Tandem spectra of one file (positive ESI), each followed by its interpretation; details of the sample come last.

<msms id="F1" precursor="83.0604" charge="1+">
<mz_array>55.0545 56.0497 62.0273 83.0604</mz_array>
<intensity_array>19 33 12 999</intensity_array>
<ann>"" "C3H6N+" "" "precursor"</ann>
</msms>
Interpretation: Likely formula C4H6N2 ([M+H]+, ion C4H7N2+). (p = 0.95). RT = 128 s CE 57.
Candidates for C4H6N2 [M+H]+, with the chance of each: Fomepizole, Cc1cn[nH]c1, p=0.37; 4-methylimidazole, Cc1cnc[nH]1, p=0.08; other, p=0.55

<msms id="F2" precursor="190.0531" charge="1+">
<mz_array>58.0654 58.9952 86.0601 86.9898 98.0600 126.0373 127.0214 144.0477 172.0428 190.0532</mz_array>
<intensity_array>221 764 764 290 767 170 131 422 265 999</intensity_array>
<ann>"C3H8N+" "C2H3S+" "C4H8NO+" "C3H3OS+" "C5H8NO+" "C6H8NS+" "C6H7OS+" "C6H10NOS+" "C7H10NO2S+" "precursor"</ann>
</msms>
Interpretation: Composition C7H12NO3S+; not identified further. Class: Carboxylic acids and derivatives. (p = 0.99). RT = 148 s CE 57.
Candidates for C7H13NO4S [M+H-H2O]+, with the chance of each: 4-[[(1R)-1-carboxy-2-sulfanylethyl]amino]butanoic acid, O=C(O)CCCNC(CS)C(=O)O, p=0.30; other, p=0.70

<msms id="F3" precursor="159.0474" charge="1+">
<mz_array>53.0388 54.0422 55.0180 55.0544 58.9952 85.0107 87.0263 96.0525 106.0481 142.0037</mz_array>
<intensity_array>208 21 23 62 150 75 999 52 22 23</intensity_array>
<ann>"C4H5+" "" "" "C4H7+" "C2H3S+" "C4H5S+" "C4H7S+" "" "" ""</ann>
</msms>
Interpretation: Composition C7H11O2S+; not identified further. (p = 0.95). RT = 163 s CE 57.

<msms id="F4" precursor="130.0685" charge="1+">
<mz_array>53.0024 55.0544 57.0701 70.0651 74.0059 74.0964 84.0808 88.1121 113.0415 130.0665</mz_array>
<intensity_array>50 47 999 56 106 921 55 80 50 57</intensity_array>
<ann>"" "C4H7+" "C4H9+" "C4H8N+" "C2H4NS+" "" "C5H10N+" "" "C6H9S+" ""</ann>
</msms>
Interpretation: Composition C6H12NS+; not identified further. Possibly formed in the source. (p = 0.98). RT = 163 s CE 57.

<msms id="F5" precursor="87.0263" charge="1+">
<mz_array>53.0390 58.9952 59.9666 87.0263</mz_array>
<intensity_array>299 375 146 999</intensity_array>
<ann>"C4H5+" "C2H3S+" "" "precursor"</ann>
</msms>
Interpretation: Composition C4H7S+; not identified further. (p = 0.99). RT = 166 s CE 57.

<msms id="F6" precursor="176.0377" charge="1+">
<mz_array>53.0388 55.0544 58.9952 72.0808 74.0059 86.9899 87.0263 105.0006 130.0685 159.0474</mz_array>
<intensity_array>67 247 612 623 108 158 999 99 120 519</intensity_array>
<ann>"C4H5+" "C4H7+" "C2H3S+" "C4H10N+" "C2H4NS+" "C3H3OS+" "C4H7S+" "C3H5O2S+" "" ""</ann>
</msms>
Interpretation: Composition C6H10NO3S+; not identified further. Class: Carboxylic acids and derivatives. (p = 0.93). RT = 170 s CE 57.
Candidates, with the chance of each: 6-methyl-5-oxothiomorpholine-3-carboxylic acid, CC1SCC(C(=O)O)NC1=O as [M+H]+, p=0.26; 2-amino-3-(2-hydroxypropanoylsulfanyl)propanoic acid, CC(O)C(=O)SCC(N)C(=O)O as [M+H-H2O]+, p=0.04; CC(O)C1=NC(C(=O)O)CS1 as [M+H]+, p=0.04; 5-methyl-6-oxothiomorpholine-3-carboxylic acid, CC1NC(C(=O)O)CSC1=O as [M+H]+, p=0.03; other, p=0.63

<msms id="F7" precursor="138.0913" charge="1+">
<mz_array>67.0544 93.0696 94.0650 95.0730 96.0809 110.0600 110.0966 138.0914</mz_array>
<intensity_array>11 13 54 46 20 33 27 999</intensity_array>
<ann>"C5H7+" "C7H9+" "C6H8N+" "" "C6H10N+" "C6H8NO+" "C7H12N+" "precursor"</ann>
</msms>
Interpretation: Likely formula C8H11NO ([M+H]+, ion C8H12NO+). Class: Pyridines and derivatives. (p = 0.94). RT = 173 s CE 57.

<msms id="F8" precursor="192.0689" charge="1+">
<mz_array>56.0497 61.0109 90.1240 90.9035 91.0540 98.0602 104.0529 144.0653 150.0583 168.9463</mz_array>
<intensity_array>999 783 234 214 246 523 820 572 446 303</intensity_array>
<ann>"C3H6N+" "C2H5S+" "" "" "" "C5H8NO+" "C4H10NS+" "C6H10NO3+" "C5H12NO2S+" ""</ann>
</msms>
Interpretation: Formula C7H13NO3S, ion [M+H]+. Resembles N-acetyl-dl-methionine (O=C(C)NC(CCSC)C(=O)O) but not peak for peak; possibly an isomer. Alternative with the same formula: CCCC(=O)NC(CS)C(=O)O. Class: Carboxylic acids and derivatives. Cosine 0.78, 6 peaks. RT = 180 s CE 57.

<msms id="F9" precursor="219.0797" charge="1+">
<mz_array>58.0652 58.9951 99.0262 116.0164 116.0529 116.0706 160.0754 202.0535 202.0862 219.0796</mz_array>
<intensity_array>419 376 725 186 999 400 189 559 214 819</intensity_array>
<ann>"C3H8N+" "C2H3S+" "C5H7S+" "C4H6NOS+" "C5H10NS+" "C5H10NO2+" "" "C8H12NO3S+" "" "precursor"</ann>
</msms>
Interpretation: Likely formula C8H14N2O3S ([M+H]+, ion C8H15N2O3S+). Class: Carboxylic acids and derivatives. (p = 0.96). RT = 183 s CE 57.
Candidates for C8H14N2O3S [M+H]+, with the chance of each: CC1(C)NC(C(=O)NCC(=O)O)CS1 (in silico), p=0.11; C=CCSCC(N)C(=O)NCC(=O)O (in silico), p=0.05; other, p=0.84

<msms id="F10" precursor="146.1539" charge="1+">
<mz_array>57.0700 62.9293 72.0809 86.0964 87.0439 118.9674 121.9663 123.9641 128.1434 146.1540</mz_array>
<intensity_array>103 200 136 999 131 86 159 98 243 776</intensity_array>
<ann>"C4H9+" "" "C4H10N+" "C5H12N+" "" "" "" "" "C8H18N+" "precursor"</ann>
</msms>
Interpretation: Likely formula C8H19NO ([M+H]+, ion C8H20NO+). Class: Organonitrogen compounds. (p = 0.98). RT = 184 s CE 57.
Candidates for C8H19NO [M+H]+, with the chance of each: N,N-dibutylhydroxylamine, CCCCN(O)CCCC, p=0.07; 4-(butylamino)butan-2-ol, CCCCNCCC(C)O, p=0.05; other, p=0.88

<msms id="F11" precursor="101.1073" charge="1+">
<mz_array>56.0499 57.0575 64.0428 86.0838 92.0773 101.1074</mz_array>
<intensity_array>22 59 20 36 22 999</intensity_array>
<ann>"C3H6N+" "" "" "" "" "precursor"</ann>
</msms>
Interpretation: Composition C5H13N2+; not identified further. (p = 0.98). RT = 200 s CE 57.
Candidates, with the chance of each: 1,2,3,3-tetramethyldiaziridine, CN1N(C)C1(C)C as [M+H]+, p=0.12; dimethylaminomethylidene(dimethyl)azanium, CN(C)C=[N+](C)C as [M]+, p=0.08; 2-methylbut-3-ene-1,3-diamine, C=C(N)C(C)CN as [M+H]+, p=0.06; other, p=0.74

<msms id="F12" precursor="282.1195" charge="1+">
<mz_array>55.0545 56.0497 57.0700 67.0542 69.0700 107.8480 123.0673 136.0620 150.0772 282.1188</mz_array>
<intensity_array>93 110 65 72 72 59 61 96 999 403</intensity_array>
<ann>"C4H7+" "C3H6N+" "C4H9+" "C5H7+" "C5H9+" "" "C5H7N4+" "C5H6N5+" "C6H8N5+" "precursor"</ann>
</msms>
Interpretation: Composition C11H16N5O4+; not identified further. Class: Purine nucleosides. (p = 1.00). RT = 207 s CE 57.

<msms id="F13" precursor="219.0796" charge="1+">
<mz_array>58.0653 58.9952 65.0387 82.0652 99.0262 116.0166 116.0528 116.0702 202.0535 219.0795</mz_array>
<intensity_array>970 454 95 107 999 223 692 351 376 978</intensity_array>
<ann>"C3H8N+" "C2H3S+" "C5H5+" "C5H8N+" "C5H7S+" "C4H6NOS+" "C5H10NS+" "C5H10NO2+" "C8H12NO3S+" "precursor"</ann>
</msms>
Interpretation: Likely formula C8H14N2O3S ([M+H]+, ion C8H15N2O3S+). Class: Carboxylic acids and derivatives. (p = 0.95). RT = 221 s CE 57.
Candidates for C8H14N2O3S [M+H]+, with the chance of each: CC1(C)NC(C(=O)NCC(=O)O)CS1 (in silico), p=0.11; C=CCSCC(N)C(=O)NCC(=O)O (in silico), p=0.05; other, p=0.84

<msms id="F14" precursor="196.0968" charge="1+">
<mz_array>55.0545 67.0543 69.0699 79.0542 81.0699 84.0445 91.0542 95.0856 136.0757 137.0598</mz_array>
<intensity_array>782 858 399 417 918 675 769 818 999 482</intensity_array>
<ann>"C4H7+" "C5H7+" "C5H9+" "C6H7+" "C6H9+" "C4H6NO+" "C7H7+" "C7H11+" "C8H10NO+" "C8H9O2+"</ann>
</msms>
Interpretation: Likely formula C10H13NO3 ([M+H]+, ion C10H14NO3+). (p = 0.95). RT = 234 s CE 57.

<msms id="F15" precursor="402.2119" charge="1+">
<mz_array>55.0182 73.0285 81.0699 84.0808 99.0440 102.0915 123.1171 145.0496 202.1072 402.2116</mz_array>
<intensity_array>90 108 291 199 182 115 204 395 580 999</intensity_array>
<ann>"C3H3O+" "C3H5O2+" "C6H9+" "C5H10N+" "C5H7O2+" "C5H12NO+" "C9H15+" "C6H9O4+" "C9H16NO4+" "precursor"</ann>
</msms>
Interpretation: Composition C19H32NO8+; not identified further. Class: Carboxylic acids and derivatives. (p = 0.98). RT = 241 s CE 57.

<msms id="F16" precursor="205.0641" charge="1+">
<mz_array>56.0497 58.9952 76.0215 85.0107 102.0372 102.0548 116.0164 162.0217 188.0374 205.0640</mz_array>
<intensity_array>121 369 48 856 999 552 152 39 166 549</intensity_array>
<ann>"C3H6N+" "C2H3S+" "C2H6NS+" "C4H5S+" "C4H8NS+" "C4H8NO2+" "C4H6NOS+" "" "C7H10NO3S+" "precursor"</ann>
</msms>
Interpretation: Composition C7H13N2O3S+; not identified further. Class: Carboxylic acids and derivatives. (p = 1.00). RT = 246 s CE 57.

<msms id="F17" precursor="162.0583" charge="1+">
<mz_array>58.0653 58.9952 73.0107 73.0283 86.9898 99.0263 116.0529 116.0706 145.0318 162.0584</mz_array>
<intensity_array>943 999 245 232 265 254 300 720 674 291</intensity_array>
<ann>"C3H8N+" "C2H3S+" "C3H5S+" "C3H5O2+" "C3H3OS+" "C5H7S+" "C5H10NS+" "C5H10NO2+" "C6H9O2S+" "precursor"</ann>
</msms>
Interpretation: Likely formula C6H11NO2S ([M+H]+, ion C6H12NO2S+). Class: Carboxylic acids and derivatives. (p = 0.89). RT = 249 s CE 57.
Candidates for C6H11NO2S [M+H]+, with the chance of each: CC1(C)NC(C(=O)O)CS1, p=0.36; 2-ethyl-1,3-thiazolidine-4-carboxylic acid, CCC1NC(C(=O)O)CS1, p=0.16; other, p=0.48

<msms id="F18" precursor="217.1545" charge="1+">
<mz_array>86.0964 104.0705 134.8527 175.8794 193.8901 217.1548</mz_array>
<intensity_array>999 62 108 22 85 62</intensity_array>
<ann>"C5H12N+" "C4H10NO2+" "" "" "" "precursor"</ann>
</msms>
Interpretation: Likely formula C10H20N2O3 ([M+H]+, ion C10H21N2O3+). Class: Carboxylic acids and derivatives. (p = 0.99). RT = 252 s CE 57.
Candidates for C10H20N2O3 [M+H]+, with the chance of each: ethyl 2-[[(2S)-2-amino-4-methylpentanoyl]amino]acetate, CCOC(=O)CNC(=O)C(N)CC(C)C, p=0.05; COC(=O)C(C)NC(=O)C(N)CC(C)C, p=0.03; 4-[[(2S)-2-amino-4-methylpentanoyl]amino]butanoic acid, CC(C)CC(N)C(=O)NCCCC(=O)O (in silico), p=0.03; other, p=0.89

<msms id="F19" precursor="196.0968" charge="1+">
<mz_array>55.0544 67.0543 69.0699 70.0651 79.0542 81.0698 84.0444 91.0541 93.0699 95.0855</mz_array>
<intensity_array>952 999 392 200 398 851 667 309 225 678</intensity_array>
<ann>"C4H7+" "C5H7+" "C5H9+" "C4H8N+" "C6H7+" "C6H9+" "C4H6NO+" "C7H7+" "C7H9+" "C7H11+"</ann>
</msms>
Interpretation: Likely formula C10H13NO3 ([M+H]+, ion C10H14NO3+). (p = 0.95). RT = 262 s CE 57.
Candidates for C10H13NO3 [M+H]+, with the chance of each: Tyrosine methyl ester, COC(=O)C(N)Cc1ccc(O)cc1, p=0.12; other, p=0.88

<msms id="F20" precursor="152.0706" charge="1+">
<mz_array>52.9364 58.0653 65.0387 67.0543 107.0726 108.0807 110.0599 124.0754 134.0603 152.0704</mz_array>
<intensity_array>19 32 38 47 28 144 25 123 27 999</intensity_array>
<ann>"" "" "C5H5+" "C5H7+" "C7H9N+•" "C7H10N+" "C6H8NO+" "C7H10NO+" "C8H8NO+" "precursor"</ann>
</msms>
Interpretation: Composition C8H10NO2+; not identified further. Class: Pyridines and derivatives. (p = 1.00). RT = 265 s CE 57.
Candidates, with the chance of each: 2,6-dimethylpyridine-4-carboxylic acid, Cc1cc(C(=O)O)cc(C)n1 as [M+H]+, p=0.17; 1,5-dimethylpyridin-1-ium-3-carboxylic acid, Cc1cc(C(=O)O)c[n+](C)c1 as [M]+, p=0.05; other, p=0.78

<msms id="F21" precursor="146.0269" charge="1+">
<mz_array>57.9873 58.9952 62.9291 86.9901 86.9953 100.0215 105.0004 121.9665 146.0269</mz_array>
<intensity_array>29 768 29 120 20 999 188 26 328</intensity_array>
<ann>"" "C2H3S+" "" "C3H3OS+" "" "C4H6NS+" "C3H5O2S+" "" "precursor"</ann>
</msms>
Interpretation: Composition C5H8NO2S+; not identified further. Class: Carboxylic acids and derivatives. (p = 1.00). RT = 268 s CE 57.

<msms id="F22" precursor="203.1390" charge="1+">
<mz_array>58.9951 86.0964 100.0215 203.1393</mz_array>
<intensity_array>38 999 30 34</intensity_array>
<ann>"" "C5H12N+" "" "precursor"</ann>
</msms>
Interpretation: Composition C9H19N2O3+; not identified further. Class: Carboxylic acids and derivatives. (p = 0.90). RT = 271 s CE 57.
Candidates for C9H18N2O3 [M+H]+, with the chance of each: Leu-ala, CC(C)CC(N)C(=O)NC(C)C(=O)O, p=0.30; Ala-Leu, CC(C)CC(NC(=O)C(C)N)C(=O)O, p=0.03; other, p=0.67

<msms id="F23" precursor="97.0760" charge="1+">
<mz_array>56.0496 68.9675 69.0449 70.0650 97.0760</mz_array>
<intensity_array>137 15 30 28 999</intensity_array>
<ann>"C3H6N+" "" "C3H5N2+" "C4H8N+" "precursor"</ann>
</msms>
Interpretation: Composition C5H9N2+; not identified further. Class: Azoles. (p = 1.00). RT = 273 s CE 57.

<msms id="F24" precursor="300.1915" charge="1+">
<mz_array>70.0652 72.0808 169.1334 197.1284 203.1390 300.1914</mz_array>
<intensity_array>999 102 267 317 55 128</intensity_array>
<ann>"C4H8N+" "C4H10N+" "C9H17N2O+" "C10H17N2O2+" "C9H19N2O3+" "precursor"</ann>
</msms>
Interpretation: Likely formula C14H25N3O4 ([M+H]+, ion C14H26N3O4+). Class: Carboxylic acids and derivatives. (p = 0.96). RT = 273 s CE 57.

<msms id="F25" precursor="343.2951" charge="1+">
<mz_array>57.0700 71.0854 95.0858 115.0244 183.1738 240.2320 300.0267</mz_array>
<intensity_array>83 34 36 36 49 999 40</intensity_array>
<ann>"C4H9+" "" "" "" "C12H23O+" "C15H30NO+" ""</ann>
</msms>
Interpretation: Composition C19H39N2O3+; not identified further. Class: Carboxylic acids and derivatives. (p = 1.00). RT = 273 s CE 57.

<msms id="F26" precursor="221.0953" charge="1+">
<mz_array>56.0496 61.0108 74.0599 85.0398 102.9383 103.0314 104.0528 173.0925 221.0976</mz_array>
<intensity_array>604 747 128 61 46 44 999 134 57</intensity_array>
<ann>"C3H6N+" "C2H5S+" "C3H8NO+" "C3H5N2O+" "" "" "C4H10NS+" "C7H13N2O3+" "precursor"</ann>
</msms>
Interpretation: Likely formula C8H16N2O3S ([M+H]+, ion C8H17N2O3S+). Class: Carboxylic acids and derivatives. (p = 0.99). RT = 276 s CE 57.
Candidates for C8H16N2O3S [M+H]+, with the chance of each: H-Met-Ala-OH, CSCCC(N)C(=O)NC(C)C(=O)O, p=0.43; Alanyl-methionine, CSCCC(NC(=O)C(C)N)C(=O)O, p=0.21; other, p=0.36

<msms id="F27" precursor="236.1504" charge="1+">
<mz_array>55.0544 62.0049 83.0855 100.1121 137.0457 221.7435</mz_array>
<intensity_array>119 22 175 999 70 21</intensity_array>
<ann>"C4H7+" "" "C6H11+" "C6H14N+" "C5H5N4O+" ""</ann>
</msms>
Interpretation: Likely formula C11H17N5O ([M+H]+, ion C11H18N5O+). (p = 0.82). RT = 285 s CE 57.
Candidates for C11H17N5O [M+H]+, with the chance of each: NCCCCCCOc1ncnc2nc[nH]c12 (in silico), p=0.11; NCCCCCCn1cnc2c(=O)[nH]cnc21 (in silico), p=0.08; other, p=0.81

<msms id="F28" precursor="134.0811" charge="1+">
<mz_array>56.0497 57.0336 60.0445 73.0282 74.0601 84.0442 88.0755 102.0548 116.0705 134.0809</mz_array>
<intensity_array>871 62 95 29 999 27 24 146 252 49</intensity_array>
<ann>"C3H6N+" "C3H5O+" "C2H6NO+" "" "C3H8NO+" "" "" "C4H8NO2+" "C5H10NO2+" "precursor"</ann>
</msms>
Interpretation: Composition C5H12NO3+; not identified further. Class: Carboxylic acids and derivatives. (p = 1.00). RT = 294 s CE 57.

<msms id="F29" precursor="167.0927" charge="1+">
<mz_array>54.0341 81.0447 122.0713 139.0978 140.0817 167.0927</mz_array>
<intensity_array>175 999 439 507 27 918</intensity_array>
<ann>"C3H4N+" "C4H5N2+" "C6H8N3+" "C6H11N4+" "" "precursor"</ann>
</msms>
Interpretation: Composition C7H11N4O+; not identified further. (p = 1.00). RT = 297 s CE 57.

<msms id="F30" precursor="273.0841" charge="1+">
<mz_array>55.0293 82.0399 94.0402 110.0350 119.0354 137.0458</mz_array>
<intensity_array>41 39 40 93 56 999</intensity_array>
<ann>"C2H3N2+" "" "" "C4H4N3O+" "C5H3N4+" "C5H5N4O+"</ann>
</msms>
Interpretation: Composition C10H9N8O2+; not identified further. Class: Imidazopyrimidines. (p = 0.98). RT = 297 s CE 57.

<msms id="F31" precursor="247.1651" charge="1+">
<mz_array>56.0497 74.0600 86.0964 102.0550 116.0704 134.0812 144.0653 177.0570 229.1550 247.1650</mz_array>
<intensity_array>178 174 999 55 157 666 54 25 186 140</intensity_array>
<ann>"C3H6N+" "C3H8NO+" "C5H12N+" "C4H8NO2+" "C5H10NO2+" "C5H12NO3+" "C6H10NO3+" "" "C11H21N2O3+" "precursor"</ann>
</msms>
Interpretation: Likely formula C11H22N2O4 ([M+H]+, ion C11H23N2O4+). Class: Carboxylic acids and derivatives. (p = 1.00). RT = 297 s CE 57.
Candidates for C11H22N2O4 [M+H]+, with the chance of each: CCC(C)C(N)C(=O)NC(C(=O)OC)C(C)O (in silico), p=0.10; other, p=0.90

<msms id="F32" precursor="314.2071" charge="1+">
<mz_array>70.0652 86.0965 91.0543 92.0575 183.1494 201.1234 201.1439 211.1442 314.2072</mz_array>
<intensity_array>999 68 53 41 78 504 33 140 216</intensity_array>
<ann>"C4H8N+" "C5H12N+" "C7H7+" "" "C10H19N2O+" "C9H17N2O3+" "" "C11H19N2O2+" "precursor"</ann>
</msms>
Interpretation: Likely formula C15H27N3O4 ([M+H]+, ion C15H28N3O4+). (p = 0.99). RT = 301 s CE 57.

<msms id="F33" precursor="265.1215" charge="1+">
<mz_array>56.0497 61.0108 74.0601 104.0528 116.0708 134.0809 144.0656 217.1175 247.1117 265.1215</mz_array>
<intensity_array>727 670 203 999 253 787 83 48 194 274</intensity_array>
<ann>"C3H6N+" "C2H5S+" "C3H8NO+" "C4H10NS+" "C5H10NO2+" "C5H12NO3+" "" "C9H17N2O4+" "" "precursor"</ann>
</msms>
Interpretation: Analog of Met-Leu (CSCCC(N)C(=O)NC(CC(C)C)C(=O)O); mass difference +1.9793, +O -CH2. Formula C10H20N2O4S, [M+H]+. The formula is firmer than the structure. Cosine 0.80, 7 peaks. RT = 306 s CE 57.

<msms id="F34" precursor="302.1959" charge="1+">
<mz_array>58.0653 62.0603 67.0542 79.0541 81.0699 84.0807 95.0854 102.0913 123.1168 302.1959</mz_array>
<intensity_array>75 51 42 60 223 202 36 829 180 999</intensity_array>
<ann>"C3H8N+" "C2H8NO+" "C5H7+" "C6H7+" "C6H9+" "C5H10N+" "C7H11+" "C5H12NO+" "C9H15+" "precursor"</ann>
</msms>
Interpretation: Likely formula C15H27NO5 ([M+H]+, ion C15H28NO5+). (p = 0.94). RT = 313 s CE 57.
Candidates for C15H27NO5 [M+H]+, with the chance of each: CC1(C)CC(O)CC(C)(C)N1CCOC(=O)CCC(=O)O, p=0.30; CC1(C)CC(OC(=O)CCC(=O)O)CC(C)(C)N1CCO, p=0.30; other, p=0.40

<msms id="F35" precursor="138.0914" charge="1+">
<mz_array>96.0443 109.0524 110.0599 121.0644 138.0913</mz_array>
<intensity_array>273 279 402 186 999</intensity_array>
<ann>"C5H6NO+" "C6H7NO+•" "C6H8NO+" "C8H9O+" "precursor"</ann>
</msms>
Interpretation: Likely formula C8H11NO ([M+H]+, ion C8H12NO+). (p = 0.96). RT = 316 s CE 57.
Candidates, with the chance of each: o-phenetidine, CCOc1ccccc1N as [M+H]+, p=0.07; p-phenetidine, CCOc1ccc(N)cc1 as [M+H]+, p=0.06; 3-ethoxy-1-methylpyridin-1-ium, CCOc1ccc[n+](C)c1 as [M]+, p=0.03; other, p=0.84

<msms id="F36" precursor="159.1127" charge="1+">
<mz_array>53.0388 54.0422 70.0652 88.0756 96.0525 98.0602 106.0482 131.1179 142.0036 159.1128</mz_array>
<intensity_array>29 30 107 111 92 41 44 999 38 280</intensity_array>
<ann>"" "" "C4H8N+" "C4H10NO+" "" "C5H8NO+" "" "C6H15N2O+" "" "precursor"</ann>
</msms>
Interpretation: Composition C7H15N2O2+; not identified further. Class: Diazinanes. (p = 0.99). RT = 320 s CE 57.

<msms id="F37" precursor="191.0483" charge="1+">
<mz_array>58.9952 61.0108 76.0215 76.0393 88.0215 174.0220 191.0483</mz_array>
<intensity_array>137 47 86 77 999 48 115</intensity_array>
<ann>"C2H3S+" "C2H5S+" "C2H6NS+" "C2H6NO2+" "C3H6NS+" "C6H8NO3S+" "precursor"</ann>
</msms>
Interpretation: Likely formula C6H10N2O3S ([M+H]+, ion C6H11N2O3S+). Class: Carboxylic acids and derivatives. (p = 1.00). RT = 324 s CE 57.
Candidates for C6H10N2O3S [M+H]+, with the chance of each: 2-[[(4R)-1,3-thiazolidine-4-carbonyl]amino]acetic acid, O=C(O)CNC(=O)C1CSCN1 (in silico), p=0.19; other, p=0.81

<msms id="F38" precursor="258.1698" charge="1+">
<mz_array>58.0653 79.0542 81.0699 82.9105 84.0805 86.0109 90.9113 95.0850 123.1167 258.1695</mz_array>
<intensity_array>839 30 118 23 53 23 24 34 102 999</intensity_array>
<ann>"C3H8N+" "" "C6H9+" "" "C5H10N+" "" "" "C7H11+" "C9H15+" "precursor"</ann>
</msms>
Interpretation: Composition C13H24NO4+; not identified further. (p = 1.00). RT = 325 s CE 57.

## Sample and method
Organism or sample type: Homo sapiens
MS platform: Thermo Q Exactive HF hybrid Orbitrap
This injection: material: A549 cells; strain: A549; treatment: mock infection (DMEM only); time: 4 days; genotype: Human
Dataset: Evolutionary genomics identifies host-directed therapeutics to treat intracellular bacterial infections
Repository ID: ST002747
